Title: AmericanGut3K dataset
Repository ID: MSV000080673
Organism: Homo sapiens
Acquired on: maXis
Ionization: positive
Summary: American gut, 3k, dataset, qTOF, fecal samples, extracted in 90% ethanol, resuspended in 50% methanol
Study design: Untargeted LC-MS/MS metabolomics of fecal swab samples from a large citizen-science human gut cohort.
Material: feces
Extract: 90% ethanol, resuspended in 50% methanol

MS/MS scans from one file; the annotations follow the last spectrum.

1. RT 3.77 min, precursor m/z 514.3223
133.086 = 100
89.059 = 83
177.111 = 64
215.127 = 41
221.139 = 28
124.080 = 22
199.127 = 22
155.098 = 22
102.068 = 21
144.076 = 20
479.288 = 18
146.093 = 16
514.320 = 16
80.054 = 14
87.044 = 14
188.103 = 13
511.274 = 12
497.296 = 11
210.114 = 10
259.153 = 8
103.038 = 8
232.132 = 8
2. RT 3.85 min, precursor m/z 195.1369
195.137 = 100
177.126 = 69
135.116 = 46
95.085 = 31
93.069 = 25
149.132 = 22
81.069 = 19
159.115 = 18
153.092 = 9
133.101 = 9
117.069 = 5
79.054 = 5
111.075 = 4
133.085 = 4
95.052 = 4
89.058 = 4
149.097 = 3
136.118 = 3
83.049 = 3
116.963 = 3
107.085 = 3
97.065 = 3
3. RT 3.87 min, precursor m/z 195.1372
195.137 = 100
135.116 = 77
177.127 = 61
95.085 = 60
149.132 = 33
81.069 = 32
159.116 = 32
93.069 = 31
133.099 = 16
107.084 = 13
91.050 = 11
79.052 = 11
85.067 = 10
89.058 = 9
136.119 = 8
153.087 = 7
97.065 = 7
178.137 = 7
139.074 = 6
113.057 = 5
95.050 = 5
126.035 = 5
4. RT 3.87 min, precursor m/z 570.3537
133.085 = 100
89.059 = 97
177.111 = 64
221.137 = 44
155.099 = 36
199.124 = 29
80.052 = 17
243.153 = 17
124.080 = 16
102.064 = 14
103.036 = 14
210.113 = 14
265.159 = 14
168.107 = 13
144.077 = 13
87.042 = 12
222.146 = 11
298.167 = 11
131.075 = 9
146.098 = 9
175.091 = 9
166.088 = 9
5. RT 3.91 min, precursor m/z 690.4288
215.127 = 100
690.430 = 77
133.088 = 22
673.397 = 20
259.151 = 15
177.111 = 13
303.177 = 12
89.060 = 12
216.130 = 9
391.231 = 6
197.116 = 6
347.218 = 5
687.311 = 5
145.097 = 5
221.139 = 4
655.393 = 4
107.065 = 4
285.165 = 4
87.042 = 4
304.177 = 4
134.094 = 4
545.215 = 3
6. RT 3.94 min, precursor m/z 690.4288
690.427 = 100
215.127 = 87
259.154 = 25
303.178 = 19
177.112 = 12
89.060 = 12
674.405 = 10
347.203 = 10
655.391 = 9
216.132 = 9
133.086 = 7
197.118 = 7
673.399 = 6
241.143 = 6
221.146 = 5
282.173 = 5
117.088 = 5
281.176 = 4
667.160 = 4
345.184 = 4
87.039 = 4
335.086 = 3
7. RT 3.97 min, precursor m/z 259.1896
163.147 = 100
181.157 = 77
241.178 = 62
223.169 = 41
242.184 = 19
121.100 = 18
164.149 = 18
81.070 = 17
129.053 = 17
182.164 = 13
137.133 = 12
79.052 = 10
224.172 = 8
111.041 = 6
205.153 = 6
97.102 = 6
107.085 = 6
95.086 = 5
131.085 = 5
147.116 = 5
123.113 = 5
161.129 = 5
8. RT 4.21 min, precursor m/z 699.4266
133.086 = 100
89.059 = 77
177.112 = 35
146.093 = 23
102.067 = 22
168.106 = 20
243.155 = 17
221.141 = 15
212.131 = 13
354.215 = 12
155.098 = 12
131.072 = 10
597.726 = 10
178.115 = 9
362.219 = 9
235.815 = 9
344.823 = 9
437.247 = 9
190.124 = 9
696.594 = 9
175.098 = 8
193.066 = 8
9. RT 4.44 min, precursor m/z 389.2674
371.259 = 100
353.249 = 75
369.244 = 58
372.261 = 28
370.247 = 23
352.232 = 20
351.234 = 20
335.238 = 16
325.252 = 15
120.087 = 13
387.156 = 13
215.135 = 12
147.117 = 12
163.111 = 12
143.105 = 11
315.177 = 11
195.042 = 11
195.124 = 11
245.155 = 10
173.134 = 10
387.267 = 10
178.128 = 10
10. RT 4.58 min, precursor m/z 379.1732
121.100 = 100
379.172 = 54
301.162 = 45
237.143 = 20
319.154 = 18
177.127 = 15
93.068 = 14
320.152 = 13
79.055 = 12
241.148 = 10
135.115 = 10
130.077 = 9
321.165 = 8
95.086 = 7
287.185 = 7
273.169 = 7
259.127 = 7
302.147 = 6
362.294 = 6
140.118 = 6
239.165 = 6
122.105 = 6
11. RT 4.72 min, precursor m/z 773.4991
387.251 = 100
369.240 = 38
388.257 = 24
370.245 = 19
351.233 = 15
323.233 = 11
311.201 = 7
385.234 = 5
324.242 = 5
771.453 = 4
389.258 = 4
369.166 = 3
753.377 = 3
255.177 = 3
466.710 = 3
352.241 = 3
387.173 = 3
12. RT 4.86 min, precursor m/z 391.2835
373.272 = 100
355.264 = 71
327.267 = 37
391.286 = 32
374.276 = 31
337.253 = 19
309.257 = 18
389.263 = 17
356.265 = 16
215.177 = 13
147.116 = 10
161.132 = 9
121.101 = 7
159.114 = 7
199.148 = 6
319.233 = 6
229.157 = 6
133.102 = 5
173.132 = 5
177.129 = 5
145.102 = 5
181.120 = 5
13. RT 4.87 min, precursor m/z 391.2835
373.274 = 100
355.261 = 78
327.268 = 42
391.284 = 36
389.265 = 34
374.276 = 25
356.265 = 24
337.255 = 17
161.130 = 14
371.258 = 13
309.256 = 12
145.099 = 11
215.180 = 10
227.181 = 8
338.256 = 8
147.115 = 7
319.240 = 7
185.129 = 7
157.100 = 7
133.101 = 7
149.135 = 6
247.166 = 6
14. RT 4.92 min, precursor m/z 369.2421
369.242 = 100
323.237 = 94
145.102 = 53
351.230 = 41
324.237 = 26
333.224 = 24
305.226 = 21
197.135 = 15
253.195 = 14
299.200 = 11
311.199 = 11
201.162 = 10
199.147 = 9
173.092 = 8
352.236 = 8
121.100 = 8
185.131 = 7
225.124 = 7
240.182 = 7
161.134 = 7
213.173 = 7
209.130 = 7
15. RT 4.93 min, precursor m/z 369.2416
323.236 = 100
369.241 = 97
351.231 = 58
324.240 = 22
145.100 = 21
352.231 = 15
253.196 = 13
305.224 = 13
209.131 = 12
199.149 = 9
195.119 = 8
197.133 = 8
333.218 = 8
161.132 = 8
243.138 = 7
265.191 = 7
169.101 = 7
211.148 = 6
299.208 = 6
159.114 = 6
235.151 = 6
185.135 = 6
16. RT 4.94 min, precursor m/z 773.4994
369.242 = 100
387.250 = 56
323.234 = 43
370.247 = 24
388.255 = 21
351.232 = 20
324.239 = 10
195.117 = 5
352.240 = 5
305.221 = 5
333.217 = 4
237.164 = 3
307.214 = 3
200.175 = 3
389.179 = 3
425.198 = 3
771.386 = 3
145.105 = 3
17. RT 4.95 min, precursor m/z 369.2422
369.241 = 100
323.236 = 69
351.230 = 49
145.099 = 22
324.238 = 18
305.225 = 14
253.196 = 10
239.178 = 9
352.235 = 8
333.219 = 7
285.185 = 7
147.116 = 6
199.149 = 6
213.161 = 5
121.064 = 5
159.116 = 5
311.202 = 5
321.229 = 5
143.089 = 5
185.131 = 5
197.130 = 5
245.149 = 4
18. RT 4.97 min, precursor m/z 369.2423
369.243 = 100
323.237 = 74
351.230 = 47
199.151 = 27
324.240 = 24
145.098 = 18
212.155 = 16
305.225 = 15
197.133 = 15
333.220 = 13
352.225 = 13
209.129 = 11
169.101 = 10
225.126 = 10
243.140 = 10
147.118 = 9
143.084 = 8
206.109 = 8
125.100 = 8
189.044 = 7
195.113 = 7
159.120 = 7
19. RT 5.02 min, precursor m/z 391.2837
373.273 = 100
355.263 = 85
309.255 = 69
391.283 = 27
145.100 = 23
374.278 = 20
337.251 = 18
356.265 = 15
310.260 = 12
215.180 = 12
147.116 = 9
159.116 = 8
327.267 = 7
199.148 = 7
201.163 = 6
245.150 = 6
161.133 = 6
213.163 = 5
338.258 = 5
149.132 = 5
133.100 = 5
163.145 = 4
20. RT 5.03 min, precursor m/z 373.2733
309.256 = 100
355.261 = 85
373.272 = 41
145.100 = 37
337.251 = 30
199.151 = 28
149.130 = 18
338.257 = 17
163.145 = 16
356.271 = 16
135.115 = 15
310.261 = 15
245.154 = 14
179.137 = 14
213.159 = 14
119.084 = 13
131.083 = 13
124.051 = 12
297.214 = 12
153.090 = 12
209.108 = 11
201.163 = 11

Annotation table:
1 (514.3223): Likely formula C23H44O11 ([M+NH4]+, ion C23H48NO11+).
Annotated peaks: 514.320 = precursor; 497.296 = C23H45O11+ (NH3 lost); 259.153 = C13H23O5+; 232.132 = C14H18NO2+; 221.139 = C10H21O5+; 215.127 = C11H19O4+; 133.086 = C6H13O3+; 103.038 = C4H7O3+; 89.059 = C4H9O2+; 87.044 = C4H7O2+
Possible structures for C23H44O11 [M+NH4]+ (probability): 0.18 O=C(O)CCCCCCCC(=O)OCCOCCOCCOCCOCCOCCOCCO (in silico); 0.82 something else
2 (195.1369): Ion formula C12H19O2+; adduct and structure open. Class: Lactones. Estimated probability 1.00.
Annotated peaks: 195.137 = precursor; 177.126 = C12H17O+ (H2O lost); 149.132 = C11H17+ (CH2O2 lost); 135.116 = C10H15+ (C2H4O2 lost); 133.101 = C10H13+ (C2H6O2 lost); 117.069 = C9H9+ (C3H10O2 lost); 107.085 = C8H11+ (C4H8O2 lost); 97.065 = C6H9O+ (C6H10O lost); 95.085 = C7H11+ (C5H8O2 lost); 93.069 = C7H9+ (C5H10O2 lost); 83.049 = C5H7O+ (C7H12O lost); 81.069 = C6H9+ (C6H10O2 lost); 79.054 = C6H7+ (C6H12O2 lost)
3 (195.1372): Ion formula C12H19O2+; adduct and structure open. Class: Lactones.
Annotated peaks: 195.137 = precursor; 177.127 = C12H17O+ (H2O lost); 159.116 = C12H15+ (2 H2O lost); 149.132 = C11H17+ (CH2O2 lost); 135.116 = C10H15+ (C2H4O2 lost); 107.084 = C8H11+ (C4H8O2 lost); 97.065 = C6H9O+ (C6H10O lost); 95.085 = C7H11+ (C5H8O2 lost); 95.050 = C6H7O+ (C6H12O lost); 93.069 = C7H9+ (C5H10O2 lost); 81.069 = C6H9+ (C6H10O2 lost)
4 (570.3537): Not annotated.
5 (690.4288): Ion formula C31H64NO15+; adduct and structure open. Estimated probability 0.95.
Annotated peaks: 690.430 = precursor; 673.397 = C31H61O15+ (NH3 lost); 655.393 = C31H59O14+ (H2O + NH3 lost); 285.165 = C22H21+; 221.139 = C10H21O5+; 215.127 = C11H19O4+; 197.116 = C11H17O3+; 89.060 = C4H9O2+
6 (690.4288): Likely formula C31H60O15 ([M+NH4]+, ion C31H64NO15+). Estimated probability 0.90.
Annotated peaks: 690.427 = precursor; 673.399 = C31H61O15+ (NH3 lost); 655.391 = C31H59O14+ (H2O + NH3 lost); 345.184 = C24H25O2+; 303.178 = C15H27O6+; 281.176 = C16H25O4+; 259.154 = C13H23O5+; 241.143 = C13H21O4+; 215.127 = C11H19O4+; 133.086 = C6H13O3+; 89.060 = C4H9O2+
Possible structures for C31H60O15 [M+NH4]+ (probability): 0.19 O=C(O)CCCCCCCC(=O)OCCOCCOCCOCCOCCOCCOCCOCCOCCOCCOCCO (in silico); 0.81 something else
7 (259.1896): Likely formula C14H26O4 ([M+H]+, ion C14H27O4+). Estimated probability 0.74.
Annotated peaks: 241.178 = C14H25O3+ (H2O lost); 223.169 = C14H23O2+ (2 H2O lost); 181.157 = C12H21O+ (C2H6O3 lost); 163.147 = C12H19+ (C2H8O4 lost); 147.116 = C11H15+ (C3H12O4 lost); 137.133 = C10H17+ (C4H10O4 lost); 131.085 = C10H11+ (C4H16O4 lost); 129.053 = C6H9O3+ (C8H18O lost); 121.100 = C9H13+ (C5H14O4 lost); 107.085 = C8H11+ (C6H16O4 lost); 97.102 = C7H13+ (C7H14O4 lost); 95.086 = C7H11+ (C7H16O4 lost); 81.070 = C6H9+ (C8H18O4 lost)
8 (699.4266): Unassigned.
9 (389.2674): Ion formula C24H37O4+; adduct and structure open. Class: Steroids and steroid derivatives. Estimated probability 0.98.
Annotated peaks: 371.259 = C24H35O3+ (H2O lost); 353.249 = C24H33O2+ (2 H2O lost); 335.238 = C24H31O+ (3 H2O lost); 325.252 = C23H33O+ (CH2O2 + H2O lost); 163.111 = C11H15O+; 147.117 = C11H15+; 143.105 = C8H15O2+
Possible structures for C24H36O4 [M+H]+ (probability): 0.12 3,12-Diketocholanic acid, CC(CCC(=O)O)C1CCC2C3CCC4CC(=O)CCC4(C)C3CC(=O)C12C; 0.04 3beta-Hydroxy-11-oxo-5beta-chol-8-en-24-oic Acid, CC(CCC(=O)O)C1CCC2C3=C(C(=O)CC21C)C1(C)CCC(O)CC1CC3; 0.03 3alpha-Hydroxy-15-oxo-5beta-chol-8-en-24-oic Acid, CC(CCC(=O)O)C1CC(=O)C2C3=C(CCC21C)C1(C)CCC(O)CC1CC3; 0.81 something else
10 (379.1732): Likely formula C18H28O7 ([M+Na]+, ion C18H28NaO7+). Class: Carboxylic acids and derivatives. Estimated probability 0.92.
Annotated peaks: 379.172 = precursor; 321.165 = C16H26NaO5+ (C2H2O2 lost); 319.154 = C18H23O5+ (H5NaO2 lost); 287.185 = C15H27O5+ (C3HNaO2 lost); 273.169 = C14H25O5+ (C4H3NaO2 lost); 239.165 = C14H23O3+ (C4H5NaO4 lost); 177.127 = C12H17O+; 121.100 = C9H13+; 95.086 = C7H11+; 79.055 = C6H7+
11 (773.4991): Ion formula C48H69O8+; adduct and structure open. Class: Steroids and steroid derivatives. Estimated probability 0.93.
Annotated peaks: 387.251 = C24H35O4+; 385.234 = C24H33O4+; 369.240 = C24H33O3+; 351.233 = C24H31O2+; 311.201 = C21H27O2+
12 (391.2835): Formula C24H38O4, ion [M+H]+. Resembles 12-Ketolithocholic acid (C(C)(CCC(=O)O)C1CCC2C3CCC4CC(O)CCC4(C)C3CC(=O)C12C) but not peak for peak; possibly an isomer. Could also be 3a,7k-chenodeoxy-cholic-acid (CC(CCC(=O)O)C1CCC2C3C(=O)CC4CC(O)CCC4(C)C3CCC12C). Class: Steroids and steroid derivatives.
Annotated peaks: 391.286 = precursor; 373.272 = C24H37O3+ (H2O lost); 355.264 = C24H35O2+ (2 H2O lost); 337.253 = C24H33O+ (3 H2O lost); 327.267 = C23H35O+ (CH2O2 + H2O lost); 309.257 = C23H33+ (CH6O4 lost); 229.157 = C16H21O+ (C8H18O3 lost); 199.148 = C15H19+ (C9H20O4 lost); 161.132 = C12H17+
13 (391.2835): Ion formula C24H39O4+; adduct and structure open. Class: Steroids and steroid derivatives.
Annotated peaks: 391.284 = precursor; 373.274 = C24H37O3+ (H2O lost); 355.261 = C24H35O2+ (2 H2O lost); 327.268 = C23H35O+ (CH2O2 + H2O lost); 319.240 = C24H31+ (H8O4 lost); 309.256 = C23H33+ (CH6O4 lost); 215.180 = C16H23+ (C8H16O4 lost); 157.100 = C12H13+; 133.101 = C10H13+
14 (369.2421): Ion formula C24H33O3+; adduct and structure open. Class: Steroids and steroid derivatives.
Annotated peaks: 369.242 = precursor; 351.230 = C24H31O2+ (H2O lost); 323.237 = C23H31O+ (CH2O2 lost); 311.199 = C21H27O2+ (C3H6O lost); 305.226 = C23H29+ (CH2O2 + H2O lost); 299.200 = C20H27O2+ (C4H6O lost); 253.195 = C19H25+ (C5H8O3 lost); 199.147 = C15H19+ (C9H14O3 lost); 145.102 = C11H13+; 121.100 = C9H13+
15 (369.2416): Ion formula C24H33O3+; adduct and structure open.
Annotated peaks: 369.241 = precursor; 351.231 = C24H31O2+ (H2O lost); 323.236 = C23H31O+ (CH2O2 lost); 305.224 = C23H29+ (CH2O2 + H2O lost); 253.196 = C19H25+ (C5H8O3 lost); 243.138 = C16H19O2+ (C8H14O lost); 211.148 = C16H19+ (C8H14O3 lost); 209.131 = C16H17+ (C8H16O3 lost); 199.149 = C15H19+ (C9H14O3 lost); 197.133 = C15H17+ (C9H16O3 lost); 169.101 = C13H13+; 161.132 = C12H17+
16 (773.4994): Ion formula C48H69O8+; adduct and structure open. Class: Steroids and steroid derivatives.
Annotated peaks: 387.250 = C24H35O4+; 369.242 = C24H33O3+; 351.232 = C24H31O2+; 195.117 = C15H15+
17 (369.2422): Ion formula C24H33O3+; adduct and structure open. Class: Steroids and steroid derivatives. Estimated probability 0.99.
Annotated peaks: 369.241 = precursor; 351.230 = C24H31O2+ (H2O lost); 333.219 = C24H29O+ (2 H2O lost); 323.236 = C23H31O+ (CH2O2 lost); 305.225 = C23H29+ (CH2O2 + H2O lost); 285.185 = C19H25O2+ (C5H8O lost); 239.178 = C18H23+ (C6H10O3 lost); 199.149 = C15H19+ (C9H14O3 lost); 159.116 = C12H15+; 147.116 = C11H15+; 121.064 = C8H9O+
18 (369.2423): Ion formula C24H33O3+; adduct and structure open.
Annotated peaks: 369.243 = precursor; 351.230 = C24H31O2+ (H2O lost); 333.220 = C24H29O+ (2 H2O lost); 323.237 = C23H31O+ (CH2O2 lost); 305.225 = C23H29+ (CH2O2 + H2O lost); 225.126 = C16H17O+ (C8H16O2 lost); 212.155 = C16H20+•; 206.109 = C16H14+•; 197.133 = C15H17+ (C9H16O3 lost); 169.101 = C13H13+; 143.084 = C11H11+
19 (391.2837): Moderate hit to 12-Ketolithocholic acid, C(CC(C)C1CCC2C3CCC4CC(O)CCC4(C)C3CC(=O)C12C)C(=O)O; C24H38O4 as [M+H]+. The formula is firmer than the structure. (Lipids and lipid-like molecules / Steroids and steroid derivatives).
Annotated peaks: 391.283 = precursor; 373.273 = C24H37O3+ (H2O lost); 355.263 = C24H35O2+ (2 H2O lost); 337.251 = C24H33O+ (3 H2O lost); 327.267 = C23H35O+ (CH2O2 + H2O lost); 309.255 = C23H33+ (CH6O4 lost); 215.180 = C16H23+ (C8H16O4 lost); 213.163 = C16H21+ (C8H18O4 lost); 201.163 = C15H21+ (C9H18O4 lost); 199.148 = C15H19+ (C9H20O4 lost); 159.116 = C12H15+; 149.132 = C11H17+; 147.116 = C11H15+
20 (373.2733): Ion formula C24H37O3+; adduct and structure open. Class: Steroids and steroid derivatives.
Annotated peaks: 373.272 = precursor; 356.271 = C24H36O2+•; 355.261 = C24H35O2+ (H2O lost); 337.251 = C24H33O+ (2 H2O lost); 309.256 = C23H33+ (CH2O2 + H2O lost); 245.154 = C16H21O2+ (C8H16O lost); 201.163 = C15H21+ (C9H16O3 lost); 153.090 = C9H13O2+; 124.051 = C7H8O2+•
